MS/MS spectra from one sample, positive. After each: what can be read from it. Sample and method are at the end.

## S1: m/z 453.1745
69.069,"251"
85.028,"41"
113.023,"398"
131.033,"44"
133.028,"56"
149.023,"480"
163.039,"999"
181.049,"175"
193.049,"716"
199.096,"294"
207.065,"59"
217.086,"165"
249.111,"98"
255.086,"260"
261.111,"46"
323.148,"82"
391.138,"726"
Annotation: Likely formula C22H28O10 ([M+H]+, ion C22H29O10+). (p = 0.96). Eluted at 15.4 min.
Fragment ions: 391.138 C20H23O8+; 323.148 C17H23O6+; 261.111 C15H17O4+; 255.086 C12H15O6+; 249.111 C14H17O4+; 217.086 C13H13O3+; 207.065 C11H11O4+; 199.096 C10H15O4+; 193.049 C10H9O4+; 181.049 C9H9O4+; 163.039 C9H7O3+; 149.023 C8H5O3+; 133.028 C8H5O2+; 131.033 C5H7O4+; 113.023 C5H5O3+; 85.028 C4H5O2+; 69.069 C5H9+

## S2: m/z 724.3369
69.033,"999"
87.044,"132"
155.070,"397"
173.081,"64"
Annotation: Likely formula C32H50O17 ([M+NH4]+, ion C32H54NO17+). Likely class: Carboxylic acids and derivatives. (p = 0.96). Eluted at 15.9 min.
Possible structures for C32H50O17 [M+NH4]+ (probability): 0.23 CC(O)CC(=O)OC(C)CC(=O)OC(C)CC(=O)OC(C)CC(=O)OC(C)CC(=O)OC(C)CC(=O)OC(C)CC(=O)OC(C)CC(=O)O (in silico); 0.77 not listed
Fragment ions: 173.081 C8H13O4+; 155.070 C8H11O3+; 87.044 C4H7O2+; 69.033 C4H5O+

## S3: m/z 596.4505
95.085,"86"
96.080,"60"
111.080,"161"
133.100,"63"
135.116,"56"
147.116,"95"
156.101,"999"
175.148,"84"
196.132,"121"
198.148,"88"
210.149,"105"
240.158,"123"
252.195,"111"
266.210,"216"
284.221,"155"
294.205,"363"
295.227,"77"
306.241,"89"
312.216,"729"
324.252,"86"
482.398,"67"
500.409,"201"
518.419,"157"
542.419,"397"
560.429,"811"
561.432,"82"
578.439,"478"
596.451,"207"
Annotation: Ion formula C34H62NO7+; adduct and structure open. (p = 0.91). Eluted at 15.4 min.
Fragment ions: 596.451 precursor; 578.439 C34H60NO6+; 560.429 C34H58NO5+; 542.419 C34H56NO4+; 518.419 C32H56NO4+; 500.409 C32H54NO3+; 482.398 C32H52NO2+; 324.252 C19H34NO3+; 312.216 C17H30NO4+; 306.241 C19H32NO2+; 295.227 C18H31O3+; 294.205 C17H28NO3+; 284.221 C16H30NO3+; 266.210 C16H28NO2+; 252.195 C15H26NO2+; 240.158 C13H22NO3+; 210.149 C12H20NO2+; 198.148 C11H20NO2+; 196.132 C11H18NO2+; 175.148 C13H19+; 156.101 C8H14NO2+; 147.116 C11H15+; 135.116 C10H15+; 133.100 C10H13+; 111.080 C7H11O+; 96.080 C6H10N+; 95.085 C7H11+

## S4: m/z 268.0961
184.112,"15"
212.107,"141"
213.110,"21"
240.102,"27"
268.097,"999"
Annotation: Ion formula C16H14NO3+; adduct and structure open. Likely class: Coumarins and derivatives. (p = 0.99). Eluted at 15.6 min.
Possible structures for C16H15NO4 [M+H-H2O]+ (probability): 0.30 Coumarin 343, O=C(O)c1cc2cc3c4c(c2oc1=O)CCCN4CCC3; 0.70 not listed
Fragment ions: 268.097 precursor; 240.102 C15H14NO2+; 212.107 C14H14NO+; 184.112 C13H14N+

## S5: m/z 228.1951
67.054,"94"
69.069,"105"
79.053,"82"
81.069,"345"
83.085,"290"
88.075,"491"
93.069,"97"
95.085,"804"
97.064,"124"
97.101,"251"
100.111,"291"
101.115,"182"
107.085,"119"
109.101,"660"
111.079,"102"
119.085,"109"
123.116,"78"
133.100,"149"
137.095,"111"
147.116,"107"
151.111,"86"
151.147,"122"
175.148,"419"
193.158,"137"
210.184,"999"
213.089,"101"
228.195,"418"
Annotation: Ion formula C13H26NO2+; adduct and structure open. (p = 1.00). Eluted at 15.4 min.
Fragment ions: 228.195 precursor; 210.184 C13H24NO+; 193.158 C13H21O+; 175.148 C13H19+; 151.147 C11H19+; 151.111 C10H15O+; 147.116 C11H15+; 133.100 C10H13+; 123.116 C9H15+; 119.085 C9H11+; 111.079 C7H11O+; 109.101 C8H13+; 107.085 C8H11+; 100.111 C6H14N+; 97.101 C7H13+; 97.064 C6H9O+; 95.085 C7H11+; 93.069 C7H9+; 88.075 C4H10NO+; 83.085 C6H11+; 81.069 C6H9+; 79.053 C6H7+; 69.069 C5H9+; 67.054 C5H7+

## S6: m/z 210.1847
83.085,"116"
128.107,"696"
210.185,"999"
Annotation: Ion formula C13H24NO+; adduct and structure open. (p = 1.00). Eluted at 16.2 min.
Fragment ions: 210.185 precursor; 128.107 C7H14NO+; 83.085 C6H11+

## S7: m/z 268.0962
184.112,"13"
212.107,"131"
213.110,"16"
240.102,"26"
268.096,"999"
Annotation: Ion formula C16H14NO3+; adduct and structure open. Likely class: Coumarins and derivatives. (p = 0.99). Eluted at 15.7 min.
Possible structures for C16H15NO4 [M+H-H2O]+ (probability): 0.30 Coumarin 343, O=C(O)c1cc2cc3c4c(c2oc1=O)CCCN4CCC3; 0.70 not listed
Fragment ions: 268.096 precursor; 240.102 C15H14NO2+; 212.107 C14H14NO+; 184.112 C13H14N+

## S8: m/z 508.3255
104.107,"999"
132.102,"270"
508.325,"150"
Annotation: Ion formula C28H46NO7+; adduct and structure open. (p = 0.93). Eluted at 15.3 min.
Fragment ions: 508.325 precursor; 132.102 C6H14NO2+; 104.107 C5H14NO+

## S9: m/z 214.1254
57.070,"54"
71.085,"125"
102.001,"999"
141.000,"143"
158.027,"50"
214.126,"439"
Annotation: [M+H]+ of C11H19NOS: Octhilinone, CCCCCCCCn1sccc1=O. Likely class: Heteroaromatic compounds. (p = 0.91). Eluted at 15.3 min.
Possible structures for C11H19NOS [M+H]+ (probability): 0.91 Octhilinone, CCCCCCCCn1sccc1=O; 0.09 not listed
Fragment ions: 214.126 precursor; 102.001 C3H4NOS+; 71.085 C5H11+ from *CCCCC; 57.070 C4H9+ from *CCCC

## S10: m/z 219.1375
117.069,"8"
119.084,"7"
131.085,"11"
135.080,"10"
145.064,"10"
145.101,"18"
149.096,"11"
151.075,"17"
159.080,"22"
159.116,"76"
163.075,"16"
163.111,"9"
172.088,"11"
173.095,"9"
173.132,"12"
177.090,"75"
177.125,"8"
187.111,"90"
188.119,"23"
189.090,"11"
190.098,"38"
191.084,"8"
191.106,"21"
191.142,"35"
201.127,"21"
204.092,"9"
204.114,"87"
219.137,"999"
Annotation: Ion formula C14H19O2+; adduct and structure open. (p = 1.00). Eluted at 15.5 min.
Fragment ions: 219.137 precursor; 204.114 C13H16O2+•; 201.127 C14H17O+; 191.142 C13H19O+; 191.106 C12H15O2+; 190.098 C12H14O2+•; 189.090 C12H13O2+; 188.119 C13H16O+•; 187.111 C13H15O+; 177.090 C11H13O2+; 173.132 C13H17+; 173.095 C12H13O+; 172.088 C12H12O+•; 163.111 C11H15O+; 163.075 C10H11O2+; 159.116 C12H15+; 159.080 C11H11O+; 151.075 C9H11O2+; 149.096 C10H13O+; 145.101 C11H13+; 145.064 C10H9O+; 135.080 C9H11O+; 131.085 C10H11+; 119.084 C9H11+; 117.069 C9H9+

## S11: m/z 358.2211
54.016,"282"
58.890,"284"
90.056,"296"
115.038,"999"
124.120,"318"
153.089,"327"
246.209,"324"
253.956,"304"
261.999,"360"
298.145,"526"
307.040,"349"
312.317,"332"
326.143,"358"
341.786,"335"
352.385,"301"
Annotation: No confident match or formula. Eluted at 16.3 min.

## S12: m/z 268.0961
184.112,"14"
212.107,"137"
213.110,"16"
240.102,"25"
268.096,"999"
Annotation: Ion formula C16H14NO3+; adduct and structure open. Likely class: Coumarins and derivatives. (p = 0.99). Eluted at 15.7 min.
Possible structures for C16H15NO4 [M+H-H2O]+ (probability): 0.30 Coumarin 343, O=C(O)c1cc2cc3c4c(c2oc1=O)CCCN4CCC3; 0.70 not listed
Fragment ions: 268.096 precursor; 240.102 C15H14NO2+; 212.107 C14H14NO+; 184.112 C13H14N+

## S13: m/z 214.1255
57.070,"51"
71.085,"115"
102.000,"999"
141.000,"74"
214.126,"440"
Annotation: [M+H]+ of C11H19NOS: Octhilinone, CCCCCCCCn1sccc1=O. Likely class: Heteroaromatic compounds. (p = 0.91). Eluted at 15.2 min.
Possible structures for C11H19NOS [M+H]+ (probability): 0.91 Octhilinone, CCCCCCCCn1sccc1=O; 0.09 not listed
Fragment ions: 214.126 precursor; 102.000 C3H4NOS+; 71.085 C5H11+ from *CCCCC; 57.070 C4H9+ from *CCCC

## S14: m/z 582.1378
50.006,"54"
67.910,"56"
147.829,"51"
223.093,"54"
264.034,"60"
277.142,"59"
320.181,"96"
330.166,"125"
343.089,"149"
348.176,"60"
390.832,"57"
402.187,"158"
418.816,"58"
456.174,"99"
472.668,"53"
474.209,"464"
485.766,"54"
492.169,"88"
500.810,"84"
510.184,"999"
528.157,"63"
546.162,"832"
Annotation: Unassigned. Eluted at 15.9 min.

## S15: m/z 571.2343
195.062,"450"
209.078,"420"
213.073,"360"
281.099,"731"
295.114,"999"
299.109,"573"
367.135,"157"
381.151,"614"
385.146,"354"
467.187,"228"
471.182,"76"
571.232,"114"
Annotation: Likely formula C25H40O13 ([M+Na]+, ion C25H40NaO13+). Likely class: Carboxylic acids and derivatives. (p = 0.99). Eluted at 15.4 min.
Possible structures for C25H40O13 [M+Na]+ (probability): 0.18 COC(=O)CC(C)OC(=O)CC(C)OC(=O)CC(C)OC(=O)CC(C)OC(=O)CC(C)OC(=O)CC(C)O (in silico); 0.04 CCC(O)C(=O)OC(CC)C(=O)OC(CC)C(=O)OC(CC)C(=O)OC(CC)C(=O)OC(CC)C(=O)OC; 0.78 not listed
Fragment ions: 571.232 precursor; 471.182 C20H32NaO11+; 467.187 C21H32NaO10+; 385.146 C16H26NaO9+; 381.151 C17H26NaO8+; 367.135 C16H24NaO8+; 299.109 C12H20NaO7+; 295.114 C13H20NaO6+; 281.099 C12H18NaO6+; 213.073 C8H14NaO5+; 209.078 C9H14NaO4+; 195.062 C8H12NaO4+

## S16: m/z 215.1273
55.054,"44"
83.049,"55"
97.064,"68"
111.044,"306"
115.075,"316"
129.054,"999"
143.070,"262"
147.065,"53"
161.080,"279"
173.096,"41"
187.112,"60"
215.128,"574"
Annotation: Ion formula C11H19O4+; adduct and structure open. (p = 0.99). Eluted at 16.0 min.
Fragment ions: 215.128 precursor; 161.080 C7H13O4+; 147.065 C6H11O4+; 143.070 C7H11O3+; 129.054 C6H9O3+; 115.075 C6H11O2+; 111.044 C6H7O2+; 97.064 C6H9O+; 83.049 C5H7O+; 55.054 C4H7+

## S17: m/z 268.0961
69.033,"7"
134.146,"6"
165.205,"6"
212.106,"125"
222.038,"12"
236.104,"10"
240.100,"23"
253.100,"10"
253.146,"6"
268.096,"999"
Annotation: Ion formula C16H14NO3+; adduct and structure open. Likely class: Coumarins and derivatives. (p = 0.94). Eluted at 16.0 min.
Possible structures for C16H15NO4 [M+H-H2O]+ (probability): 0.30 Coumarin 343, O=C(O)c1cc2cc3c4c(c2oc1=O)CCCN4CCC3; 0.70 not listed
Fragment ions: 268.096 precursor; 240.100 C15H14NO2+; 212.106 C14H14NO+; 69.033 C4H5O+

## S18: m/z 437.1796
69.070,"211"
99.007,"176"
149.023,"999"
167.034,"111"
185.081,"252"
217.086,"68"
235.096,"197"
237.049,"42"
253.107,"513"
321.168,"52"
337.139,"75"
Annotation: Ion formula C22H29O9+; adduct and structure open. (p = 0.94). Eluted at 15.8 min.
Possible structures for C22H28O9 [M+H]+ (probability): 0.13 CC(C)(CO)COC(=O)c1ccc(C(=O)OCC(C)(C)COC(=O)C=CC(=O)O)cc1 (in silico); 0.87 not listed
Fragment ions: 321.168 C18H25O5+; 253.107 C13H17O5+; 235.096 C13H15O4+; 217.086 C13H13O3+; 185.081 C9H13O4+; 167.034 C8H7O4+; 149.023 C8H5O3+; 99.007 C4H3O3+; 69.070 C5H9+

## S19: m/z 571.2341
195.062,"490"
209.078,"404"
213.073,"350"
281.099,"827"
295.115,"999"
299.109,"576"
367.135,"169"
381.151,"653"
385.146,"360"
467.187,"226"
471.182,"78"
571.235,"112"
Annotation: Likely formula C25H40O13 ([M+Na]+, ion C25H40NaO13+). Likely class: Carboxylic acids and derivatives. (p = 0.99). Eluted at 15.4 min.
Possible structures for C25H40O13 [M+Na]+ (probability): 0.18 COC(=O)CC(C)OC(=O)CC(C)OC(=O)CC(C)OC(=O)CC(C)OC(=O)CC(C)OC(=O)CC(C)O (in silico); 0.04 CCC(O)C(=O)OC(CC)C(=O)OC(CC)C(=O)OC(CC)C(=O)OC(CC)C(=O)OC(CC)C(=O)OC; 0.78 not listed
Fragment ions: 571.235 precursor; 471.182 C20H32NaO11+; 467.187 C21H32NaO10+; 385.146 C16H26NaO9+; 381.151 C17H26NaO8+; 367.135 C16H24NaO8+; 299.109 C12H20NaO7+; 295.115 C13H20NaO6+; 281.099 C12H18NaO6+; 213.073 C8H14NaO5+; 209.078 C9H14NaO4+; 195.062 C8H12NaO4+

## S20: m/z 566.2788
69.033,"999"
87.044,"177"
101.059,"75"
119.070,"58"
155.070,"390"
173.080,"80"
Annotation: Likely formula C25H40O13 ([M+NH4]+, ion C25H44NO13+). Likely class: Carboxylic acids and derivatives. (p = 0.97). Eluted at 15.5 min.
Possible structures for C25H40O13 [M+NH4]+ (probability): 0.20 COC(=O)CC(C)OC(=O)CC(C)OC(=O)CC(C)OC(=O)CC(C)OC(=O)CC(C)OC(=O)CC(C)O (in silico); 0.80 not listed
Fragment ions: 173.080 C8H13O4+; 155.070 C8H11O3+; 119.070 C5H11O3+; 101.059 C5H9O2+; 87.044 C4H7O2+; 69.033 C4H5O+

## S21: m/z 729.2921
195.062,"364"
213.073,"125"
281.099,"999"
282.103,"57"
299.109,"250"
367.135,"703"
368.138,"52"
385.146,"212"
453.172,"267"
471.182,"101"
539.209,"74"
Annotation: Likely formula C32H50O17 ([M+Na]+, ion C32H50NaO17+). Likely class: Carboxylic acids and derivatives. (p = 1.00). Eluted at 15.9 min.
Possible structures for C32H50O17 [M+Na]+ (probability): 0.23 CC(O)CC(=O)OC(C)CC(=O)OC(C)CC(=O)OC(C)CC(=O)OC(C)CC(=O)OC(C)CC(=O)OC(C)CC(=O)OC(C)CC(=O)O (in silico); 0.77 not listed
Fragment ions: 539.209 C24H36NaO12+; 471.182 C20H32NaO11+; 453.172 C20H30NaO10+; 385.146 C16H26NaO9+; 367.135 C16H24NaO8+; 299.109 C12H20NaO7+; 281.099 C12H18NaO6+; 213.073 C8H14NaO5+; 195.062 C8H12NaO4+

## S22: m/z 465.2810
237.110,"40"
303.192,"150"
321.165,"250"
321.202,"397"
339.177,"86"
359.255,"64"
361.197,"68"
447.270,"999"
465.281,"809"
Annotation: Likely formula C24H42O7 ([M+Na]+, ion C24H42NaO7+). (p = 0.98). Eluted at 16.2 min.
Fragment ions: 465.281 precursor; 447.270 C24H40NaO6+; 361.197 C19H30NaO5+; 359.255 C21H36NaO3+; 339.177 C16H28NaO6+; 321.202 C17H30NaO4+; 303.192 C17H28NaO3+; 237.110 C11H18NaO4+

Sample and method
Source given for the study: environmental samples
Mass spectrometer: Q Exactive
Preparation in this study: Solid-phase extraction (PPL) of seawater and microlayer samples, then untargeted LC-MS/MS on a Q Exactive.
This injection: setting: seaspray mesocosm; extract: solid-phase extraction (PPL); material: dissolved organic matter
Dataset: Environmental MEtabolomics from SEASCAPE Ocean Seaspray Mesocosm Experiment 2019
